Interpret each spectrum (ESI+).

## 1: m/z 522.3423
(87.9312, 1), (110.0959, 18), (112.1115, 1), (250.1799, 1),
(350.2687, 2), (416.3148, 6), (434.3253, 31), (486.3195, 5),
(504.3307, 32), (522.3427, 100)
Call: Ion formula probably C29H48NO7+. (p = 0.70). Eluted at 350 s.
Annotated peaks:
- 110.0959 C7H12N+
- 250.1799 C15H24NO2+
- 416.3148 C26H42NO3+
- 434.3253 C26H44NO4+ (C3H4O3 lost)
- 486.3195 C29H44NO5+ (2 H2O lost)
- 504.3307 C29H46NO6+ (H2O lost)
- 522.3427 precursor

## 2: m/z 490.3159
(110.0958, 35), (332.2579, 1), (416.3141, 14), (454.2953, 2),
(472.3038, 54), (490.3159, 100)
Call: Composition C28H44NO6+; not identified further. (p = 1.00). Eluted at 363 s.
Ranked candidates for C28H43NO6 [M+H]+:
- Borrelidin, CC1CC(C)CC(C)C(O)C(C#N)=CC=CCC(C2CCCC2C(=O)O)OC(=O)CC(O)C(C)C1 0.14
- none of these 0.86
Annotated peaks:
- 110.0958 C7H12N+
- 416.3141 C26H42NO3+ (C2H2O3 lost)
- 472.3038 C28H42NO5+ (H2O lost)
- 490.3159 precursor

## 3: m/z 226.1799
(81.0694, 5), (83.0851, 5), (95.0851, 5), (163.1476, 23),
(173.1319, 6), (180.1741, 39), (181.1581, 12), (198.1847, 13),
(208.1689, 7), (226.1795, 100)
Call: Composition C13H24NO2+; not identified further. (p = 1.00). Eluted at 384 s.
Annotated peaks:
- 81.0694 C6H9+
- 83.0851 C6H11+
- 95.0851 C7H11+
- 163.1476 C12H19+ (CH5NO2 lost)
- 173.1319 C13H17+ (2 H2O + NH3 lost)
- 180.1741 C12H22N+ (CH2O2 lost)
- 181.1581 C12H21O+ (CH3NO lost)
- 198.1847 C12H24NO+ (CO lost)
- 208.1689 C13H22NO+ (H2O lost)
- 226.1795 precursor

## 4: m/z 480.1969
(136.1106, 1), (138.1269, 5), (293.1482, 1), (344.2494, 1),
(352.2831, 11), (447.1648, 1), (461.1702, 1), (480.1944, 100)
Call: Not annotated. Eluted at 383 s.

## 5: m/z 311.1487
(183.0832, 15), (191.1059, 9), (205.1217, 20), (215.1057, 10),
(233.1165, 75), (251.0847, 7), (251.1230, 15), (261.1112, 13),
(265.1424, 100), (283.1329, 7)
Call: Likely formula C16H22O6 ([M+H]+, ion C16H23O6+). (p = 0.93). Eluted at 333 s.
Annotated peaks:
- 191.1059 C12H15O2+
- 205.1217 C13H17O2+
- 215.1057 C14H15O2+ (C2H8O4 lost)
- 233.1165 C14H17O3+ (C2H6O3 lost)
- 261.1112 C15H17O4+ (CH6O2 lost)
- 265.1424 C15H21O4+ (CH2O2 lost)

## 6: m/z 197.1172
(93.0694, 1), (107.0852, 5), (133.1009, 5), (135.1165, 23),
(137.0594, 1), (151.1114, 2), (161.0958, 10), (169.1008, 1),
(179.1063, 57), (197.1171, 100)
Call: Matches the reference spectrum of Loliolide. Formula C11H16O3, ion [M+H]+, structure CC1(C)CC(O)CC2(C)OC(=O)C=C12. Eluted at 258 s.
Annotated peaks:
- 93.0694 C7H9+
- 107.0852 C8H11+ (C3H6O3 lost)
- 133.1009 C10H13+ (CH2O2 + H2O lost)
- 135.1165 C10H15+ (CH2O3 lost)
- 137.0594 C8H9O2+ (C3H8O lost)
- 151.1114 C10H15O+ (CH2O2 lost)
- 161.0958 C11H13O+ (2 H2O lost)
- 179.1063 C11H15O2+ (H2O lost)
- 197.1171 precursor

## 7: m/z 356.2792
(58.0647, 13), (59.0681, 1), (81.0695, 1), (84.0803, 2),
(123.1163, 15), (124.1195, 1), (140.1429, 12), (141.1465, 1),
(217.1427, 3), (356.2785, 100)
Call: Composition C20H38NO4+; not identified further. Likely class: Fatty Acyls. (p = 1.00). Eluted at 387 s.
Annotated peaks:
- 58.0647 C3H8N+
- 81.0695 C6H9+
- 84.0803 C5H10N+
- 123.1163 C9H15+
- 140.1429 C9H18N+
- 217.1427 C11H21O4+
- 356.2785 precursor

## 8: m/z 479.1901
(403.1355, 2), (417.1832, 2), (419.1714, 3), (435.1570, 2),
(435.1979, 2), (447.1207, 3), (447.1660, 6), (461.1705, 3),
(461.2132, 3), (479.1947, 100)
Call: No annotation. Eluted at 365 s.

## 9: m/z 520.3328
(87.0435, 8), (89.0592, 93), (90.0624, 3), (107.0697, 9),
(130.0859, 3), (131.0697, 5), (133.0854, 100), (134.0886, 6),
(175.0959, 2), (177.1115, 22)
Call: C22H46O12, seen as [M+NH4]+. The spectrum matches undecaethylene glycol, OCCOCCOCCOCCOCCOCCOCCOCCOCCOCCOCCO (MSI level 2). Eluted at 230 s.
Annotated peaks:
- 87.0435 C4H7O2+
- 89.0592 C4H9O2+ (piece *CCOCCO)
- 131.0697 C6H11O3+
- 133.0854 C6H13O3+ (piece *CCOCCOCCO)
- 175.0959 C8H15O4+
- 177.1115 C8H17O4+ (piece *CCOCCOCCOCCO)

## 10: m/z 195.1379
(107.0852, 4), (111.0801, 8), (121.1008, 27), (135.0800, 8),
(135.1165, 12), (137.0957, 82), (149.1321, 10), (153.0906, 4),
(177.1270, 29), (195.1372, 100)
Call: Composition C12H19O2+; not identified further. (p = 1.00). Eluted at 358 s.
Annotated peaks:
- 107.0852 C8H11+ (C4H8O2 lost)
- 111.0801 C7H11O+ (C5H8O lost)
- 121.1008 C9H13+ (C3H6O2 lost)
- 135.0800 C9H11O+ (C3H8O lost)
- 135.1165 C10H15+ (C2H4O2 lost)
- 137.0957 C9H13O+ (C3H6O lost)
- 149.1321 C11H17+ (CH2O2 lost)
- 153.0906 C9H13O2+ (C3H6 lost)
- 177.1270 C12H17O+ (H2O lost)
- 195.1372 precursor

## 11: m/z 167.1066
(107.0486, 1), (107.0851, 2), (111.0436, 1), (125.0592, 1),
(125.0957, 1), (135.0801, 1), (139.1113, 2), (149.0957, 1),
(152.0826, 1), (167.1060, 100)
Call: Likely formula C10H14O2 ([M+H]+, ion C10H15O2+). (p = 1.00). Eluted at 370 s.
Ranked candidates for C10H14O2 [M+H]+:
- Camphorquinone, CC12CCC(C(=O)C1=O)C2(C)C 0.13
- none of these 0.87
Annotated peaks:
- 107.0486 C7H7O+ (C3H8O lost)
- 107.0851 C8H11+ (C2H4O2 lost)
- 111.0436 C6H7O2+ (C4H8 lost)
- 125.0592 C7H9O2+ (C3H6 lost)
- 125.0957 C8H13O+ (C2H2O lost)
- 135.0801 C9H11O+ (CH4O lost)
- 139.1113 C9H15O+ (CO lost)
- 149.0957 C10H13O+ (H2O lost)
- 152.0826 C9H12O2+•
- 167.1060 precursor

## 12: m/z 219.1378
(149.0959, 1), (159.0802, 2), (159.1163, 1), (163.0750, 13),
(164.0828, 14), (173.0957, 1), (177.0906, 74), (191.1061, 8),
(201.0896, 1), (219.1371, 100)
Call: Composition C14H19O2+; not identified further. (p = 0.99). Eluted at 272 s.
Annotated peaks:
- 163.0750 C10H11O2+ (C4H8 lost)
- 164.0828 C10H12O2+•
- 177.0906 C11H13O2+ (C3H6 lost)
- 191.1061 C12H15O2+ (C2H4 lost)
- 219.1371 precursor

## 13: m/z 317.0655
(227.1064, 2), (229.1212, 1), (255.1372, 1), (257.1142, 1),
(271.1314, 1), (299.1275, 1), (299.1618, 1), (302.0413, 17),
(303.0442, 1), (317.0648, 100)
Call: Composition C16H13O7+; not identified further. (p = 1.00). Eluted at 336 s.
Annotated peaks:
- 302.0413 C15H10O7+•
- 317.0648 precursor

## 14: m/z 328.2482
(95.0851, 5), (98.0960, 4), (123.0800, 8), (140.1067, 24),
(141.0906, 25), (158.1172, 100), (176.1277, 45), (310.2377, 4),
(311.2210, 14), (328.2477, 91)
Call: Level 3: C18H33NO4 | [M+H]+ | CC(C)CC1NC(=O)CCCCCCCC(C)OC(=O)CC1O or isomer. Eluted at 399 s.
Annotated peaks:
- 123.0800 C8H11O+
- 140.1067 C8H14NO+
- 158.1172 C8H16NO2+
- 176.1277 C8H18NO3+
- 328.2477 precursor

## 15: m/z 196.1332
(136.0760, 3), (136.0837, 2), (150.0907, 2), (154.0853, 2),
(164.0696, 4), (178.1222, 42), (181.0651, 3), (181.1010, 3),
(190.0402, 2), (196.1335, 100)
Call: Composition C11H18NO2+; not identified further. (p = 1.00). Eluted at 320 s.
Annotated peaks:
- 136.0760 C8H10NO+ (C3H8O lost)
- 178.1222 C11H16NO+ (H2O lost)
- 196.1335 precursor

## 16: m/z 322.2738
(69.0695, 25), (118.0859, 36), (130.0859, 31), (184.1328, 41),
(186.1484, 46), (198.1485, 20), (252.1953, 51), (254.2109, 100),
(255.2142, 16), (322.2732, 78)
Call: Composition C20H36NO2+; not identified further. (p = 1.00). Eluted at 402 s.
Annotated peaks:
- 69.0695 C5H9+
- 118.0859 C5H12NO2+
- 130.0859 C6H12NO2+
- 184.1328 C10H18NO2+
- 186.1484 C10H20NO2+
- 198.1485 C11H20NO2+
- 252.1953 C15H26NO2+ (C5H10 lost)
- 254.2109 C15H28NO2+ (C5H8 lost)
- 322.2732 precursor

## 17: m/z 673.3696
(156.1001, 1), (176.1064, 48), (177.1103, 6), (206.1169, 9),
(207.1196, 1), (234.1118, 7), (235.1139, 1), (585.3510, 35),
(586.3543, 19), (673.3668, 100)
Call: No confident match or formula. Eluted at 355 s.

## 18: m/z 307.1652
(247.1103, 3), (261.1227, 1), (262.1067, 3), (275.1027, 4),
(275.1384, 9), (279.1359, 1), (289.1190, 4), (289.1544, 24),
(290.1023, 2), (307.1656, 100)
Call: Composition C16H23N2O4+; not identified further. Another ion of the same compound would help confirm this. (p = 0.94). Eluted at 212 s.
Annotated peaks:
- 261.1227 C14H17N2O3+ (C2H6O lost)
- 262.1067 C14H16NO4+ (C2H7N lost)
- 275.1384 C15H19N2O3+ (CH4O lost)
- 289.1544 C16H21N2O3+ (H2O lost)
- 307.1656 precursor

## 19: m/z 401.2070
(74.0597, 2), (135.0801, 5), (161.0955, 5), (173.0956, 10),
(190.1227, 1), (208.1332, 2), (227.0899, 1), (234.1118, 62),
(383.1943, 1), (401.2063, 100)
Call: Likely formula C22H28N2O5 ([M+H]+, ion C22H29N2O5+). (p = 0.87). Eluted at 312 s.
Ranked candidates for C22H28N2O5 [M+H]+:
- CC(Cc1ccc(OCC2CNC(=O)O2)cc1)NCC(O)COc1ccccc1 (in silico) 0.20
- none of these 0.80
Annotated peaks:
- 135.0801 C9H11O+
- 161.0955 C11H13O+
- 173.0956 C12H13O+
- 234.1118 C13H16NO3+
- 401.2063 precursor

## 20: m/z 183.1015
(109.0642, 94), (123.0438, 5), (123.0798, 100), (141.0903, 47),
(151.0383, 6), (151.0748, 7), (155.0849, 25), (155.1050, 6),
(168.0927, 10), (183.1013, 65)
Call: Composition C10H15O3+; not identified further. (p = 0.99). Eluted at 393 s.
Annotated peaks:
- 109.0642 C7H9O+ (C3H6O2 lost)
- 123.0438 C7H7O2+ (C3H8O lost)
- 123.0798 C8H11O+ (C2H4O2 lost)
- 141.0903 C8H13O2+ (C2H2O lost)
- 151.0748 C9H11O2+ (CH4O lost)
- 183.1013 precursor

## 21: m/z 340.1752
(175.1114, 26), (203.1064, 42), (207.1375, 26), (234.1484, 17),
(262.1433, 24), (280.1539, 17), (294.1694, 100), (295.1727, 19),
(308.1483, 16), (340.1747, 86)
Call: Likely formula C17H25NO6 ([M+H]+, ion C17H26NO6+). (p = 0.98). Eluted at 269 s.
Annotated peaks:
- 175.1114 C12H15O+
- 203.1064 C13H15O2+
- 207.1375 C13H19O2+
- 234.1484 C14H20NO2+
- 262.1433 C15H20NO3+ (C2H6O3 lost)
- 280.1539 C15H22NO4+ (C2H4O2 lost)
- 294.1694 C16H24NO4+ (CH2O2 lost)
- 308.1483 C16H22NO5+ (CH4O lost)
- 340.1747 precursor

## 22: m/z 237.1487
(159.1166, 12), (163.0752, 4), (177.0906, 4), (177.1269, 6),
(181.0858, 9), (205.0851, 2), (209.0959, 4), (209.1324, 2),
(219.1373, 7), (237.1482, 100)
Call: Likely formula C14H20O3 ([M+H]+, ion C14H21O3+). (p = 0.93). Eluted at 323 s.
Annotated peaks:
- 159.1166 C12H15+ (C2H6O3 lost)
- 163.0752 C10H11O2+ (C4H10O lost)
- 177.0906 C11H13O2+ (C3H8O lost)
- 177.1269 C12H17O+ (C2H4O2 lost)
- 181.0858 C10H13O3+ (C4H8 lost)
- 219.1373 C14H19O2+ (H2O lost)
- 237.1482 precursor

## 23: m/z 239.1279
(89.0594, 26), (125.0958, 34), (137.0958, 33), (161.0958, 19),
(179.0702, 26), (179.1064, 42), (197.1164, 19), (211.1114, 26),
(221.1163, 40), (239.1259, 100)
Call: Likely formula C13H18O4 ([M+H]+, ion C13H19O4+). (p = 0.91). Eluted at 325 s.
Annotated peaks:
- 89.0594 C4H9O2+
- 125.0958 C8H13O+
- 137.0958 C9H13O+
- 161.0958 C11H13O+ (C2H6O3 lost)
- 179.0702 C10H11O3+ (C3H8O lost)
- 179.1064 C11H15O2+ (C2H4O2 lost)
- 197.1164 C11H17O3+ (C2H2O lost)
- 221.1163 C13H17O3+ (H2O lost)
- 239.1259 precursor

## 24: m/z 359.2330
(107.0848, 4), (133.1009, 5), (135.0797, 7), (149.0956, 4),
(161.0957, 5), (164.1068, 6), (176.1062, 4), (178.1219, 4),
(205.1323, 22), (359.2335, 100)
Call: Likely formula C21H30N2O3 ([M+H]+, ion C21H31N2O3+). (p = 0.73). Eluted at 281 s.
Annotated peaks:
- 107.0848 C8H11+
- 133.1009 C10H13+
- 135.0797 C9H11O+
- 149.0956 C10H13O+
- 161.0957 C11H13O+
- 164.1068 C10H14NO+
- 176.1062 C11H14NO+
- 178.1219 C11H16NO+
- 205.1323 C12H17N2O+
- 359.2335 precursor

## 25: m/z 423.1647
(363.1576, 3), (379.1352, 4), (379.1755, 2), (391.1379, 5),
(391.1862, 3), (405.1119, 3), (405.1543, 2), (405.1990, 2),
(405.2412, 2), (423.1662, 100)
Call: Not annotated. Eluted at 299 s.

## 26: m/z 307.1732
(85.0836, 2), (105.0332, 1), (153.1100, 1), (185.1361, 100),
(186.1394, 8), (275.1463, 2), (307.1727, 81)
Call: Unassigned. Eluted at 253 s.

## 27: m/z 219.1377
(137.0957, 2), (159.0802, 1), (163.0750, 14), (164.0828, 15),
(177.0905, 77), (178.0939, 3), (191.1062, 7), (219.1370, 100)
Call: Composition C14H19O2+; not identified further. (p = 0.99). Eluted at 362 s.
Annotated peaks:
- 163.0750 C10H11O2+ (C4H8 lost)
- 164.0828 C10H12O2+•
- 177.0905 C11H13O2+ (C3H6 lost)
- 191.1062 C12H15O2+ (C2H4 lost)
- 219.1370 precursor

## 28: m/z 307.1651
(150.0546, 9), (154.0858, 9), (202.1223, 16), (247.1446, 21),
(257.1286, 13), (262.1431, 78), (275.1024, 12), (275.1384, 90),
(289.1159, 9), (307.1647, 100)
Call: Composition C16H23N2O4+; not identified further. (p = 0.98). Eluted at 245 s.
Annotated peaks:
- 150.0546 C8H8NO2+
- 154.0858 C8H12NO2+
- 202.1223 C13H16NO+
- 262.1431 C15H20NO3+ (CH3NO lost)
- 275.1384 C15H19N2O3+ (CH4O lost)
- 307.1647 precursor

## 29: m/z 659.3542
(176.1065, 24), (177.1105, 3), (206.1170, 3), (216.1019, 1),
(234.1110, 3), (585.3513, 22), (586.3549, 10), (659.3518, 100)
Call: Unknown. Eluted at 314 s.

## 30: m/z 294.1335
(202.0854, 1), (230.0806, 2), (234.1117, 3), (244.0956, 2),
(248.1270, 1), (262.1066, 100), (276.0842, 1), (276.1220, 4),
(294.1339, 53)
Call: Likely formula C15H19NO5 ([M+H]+, ion C15H20NO5+). (p = 0.90). Eluted at 196 s.
Annotated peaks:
- 262.1066 C14H16NO4+ (CH4O lost)
- 294.1339 precursor

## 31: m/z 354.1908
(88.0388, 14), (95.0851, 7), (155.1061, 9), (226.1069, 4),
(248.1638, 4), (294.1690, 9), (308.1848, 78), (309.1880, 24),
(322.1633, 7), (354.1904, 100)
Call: Likely formula C18H27NO6 ([M+H]+, ion C18H28NO6+). Likely class: Carboxylic acids and derivatives. (p = 0.93). Eluted at 275 s.
Annotated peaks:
- 88.0388 C3H6NO2+
- 95.0851 C7H11+
- 155.1061 C9H15O2+
- 226.1069 C11H16NO4+
- 248.1638 C15H22NO2+
- 294.1690 C16H24NO4+ (C2H4O2 lost)
- 308.1848 C17H26NO4+ (CH2O2 lost)
- 322.1633 C17H24NO5+ (CH4O lost)
- 354.1904 precursor

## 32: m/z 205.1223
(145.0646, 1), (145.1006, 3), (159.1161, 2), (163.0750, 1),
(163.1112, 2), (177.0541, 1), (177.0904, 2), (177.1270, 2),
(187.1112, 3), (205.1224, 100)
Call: Composition C13H17O2+; not identified further. (p = 1.00). Eluted at 317 s.
Annotated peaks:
- 145.0646 C10H9O+ (C3H8O lost)
- 145.1006 C11H13+ (C2H4O2 lost)
- 159.1161 C12H15+ (CH2O2 lost)
- 163.0750 C10H11O2+ (C3H6 lost)
- 163.1112 C11H15O+ (C2H2O lost)
- 177.0904 C11H13O2+ (C2H4 lost)
- 177.1270 C12H17O+ (CO lost)
- 187.1112 C13H15O+ (H2O lost)
- 205.1224 precursor

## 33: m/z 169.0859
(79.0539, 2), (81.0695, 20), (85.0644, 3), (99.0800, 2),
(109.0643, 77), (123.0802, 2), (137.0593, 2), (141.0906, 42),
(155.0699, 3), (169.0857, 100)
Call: Composition C9H13O3+; not identified further. (p = 1.00). Eluted at 303 s.
Annotated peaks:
- 81.0695 C6H9+ (C3H4O3 lost)
- 85.0644 C5H9O+ (C4H4O2 lost)
- 109.0643 C7H9O+ (C2H4O2 lost)
- 141.0906 C8H13O2+ (CO lost)
- 169.0857 precursor

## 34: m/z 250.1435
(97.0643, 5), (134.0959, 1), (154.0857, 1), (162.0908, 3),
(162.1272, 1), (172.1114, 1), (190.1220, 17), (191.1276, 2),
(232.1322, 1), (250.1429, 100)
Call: Composition C14H20NO3+; not identified further. (p = 1.00). Eluted at 374 s.
Annotated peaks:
- 97.0643 C6H9O+
- 134.0959 C9H12N+
- 162.0908 C10H12NO+ (C4H8O2 lost)
- 162.1272 C11H16N+ (C3H4O3 lost)
- 172.1114 C12H14N+ (C2H6O3 lost)
- 190.1220 C12H16NO+ (C2H4O2 lost)
- 232.1322 C14H18NO2+ (H2O lost)
- 250.1429 precursor

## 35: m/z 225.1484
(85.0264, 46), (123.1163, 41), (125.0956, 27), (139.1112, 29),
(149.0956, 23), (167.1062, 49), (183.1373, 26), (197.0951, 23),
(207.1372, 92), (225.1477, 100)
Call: Likely formula C13H20O3 ([M+H]+, ion C13H21O3+). (p = 0.90). Eluted at 278 s.
Annotated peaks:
- 123.1163 C9H15+
- 125.0956 C8H13O+
- 139.1112 C9H15O+ (C4H6O2 lost)
- 149.0956 C10H13O+ (C3H8O2 lost)
- 167.1062 C10H15O2+ (C3H6O lost)
- 183.1373 C11H19O2+ (C2H2O lost)
- 207.1372 C13H19O2+ (H2O lost)
- 225.1477 precursor

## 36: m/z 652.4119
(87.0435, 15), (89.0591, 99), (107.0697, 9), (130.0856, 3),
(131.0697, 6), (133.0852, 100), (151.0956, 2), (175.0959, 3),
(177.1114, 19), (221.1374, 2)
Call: [M+NH4]+ of C28H58O15. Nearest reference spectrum HO-PEG14-OH, OCCOCCOCCOCCOCCOCCOCCOCCOCCOCCOCCOCCOCCOCCO; the fit is partial, so an isomer is as likely. Eluted at 259 s.
Annotated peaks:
- 87.0435 C4H7O2+
- 89.0591 C4H9O2+
- 131.0697 C6H11O3+
- 133.0852 C6H13O3+
- 175.0959 C8H15O4+
- 177.1114 C8H17O4+
- 221.1374 C10H21O5+

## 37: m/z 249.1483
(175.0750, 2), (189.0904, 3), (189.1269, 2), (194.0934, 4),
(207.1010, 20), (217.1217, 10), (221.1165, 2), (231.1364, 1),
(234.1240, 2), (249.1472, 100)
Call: Composition C15H21O3+; not identified further. (p = 1.00). Eluted at 401 s.
Annotated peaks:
- 175.0750 C11H11O2+ (C4H10O lost)
- 189.0904 C12H13O2+ (C3H8O lost)
- 189.1269 C13H17O+ (C2H4O2 lost)
- 194.0934 C11H14O3+•
- 207.1010 C12H15O3+ (C3H6 lost)
- 217.1217 C14H17O2+ (CH4O lost)
- 221.1165 C13H17O3+ (C2H4 lost)
- 231.1364 C15H19O2+ (H2O lost)
- 249.1472 precursor

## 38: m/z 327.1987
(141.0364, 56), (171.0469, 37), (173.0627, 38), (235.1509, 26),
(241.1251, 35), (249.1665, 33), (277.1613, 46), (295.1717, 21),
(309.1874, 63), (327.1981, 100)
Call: Composition C18H31O3S+; not identified further. (p = 0.97). Eluted at 272 s.
Annotated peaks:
- 141.0364 C7H9OS+
- 171.0469 C8H11O2S+
- 173.0627 C8H13O2S+
- 235.1509 C15H23S+ (C3H8O3 lost)
- 241.1251 C13H21O2S+ (C5H10O lost)
- 249.1665 C16H25S+ (C2H6O3 lost)
- 277.1613 C17H25OS+ (CH6O2 lost)
- 295.1717 C17H27O2S+ (CH4O lost)
- 309.1874 C18H29O2S+ (H2O lost)
- 327.1981 precursor

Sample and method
Source given for the study: environmental samples
Acquired on: LTQ Orbitrap Elite
Method: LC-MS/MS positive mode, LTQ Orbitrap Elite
Extract: PPL solid-phase extraction
Material: seawater or river water
Latitude and longitude as deposited: 32.87 N, 117.26 W
Setting: pier ocean water
Project: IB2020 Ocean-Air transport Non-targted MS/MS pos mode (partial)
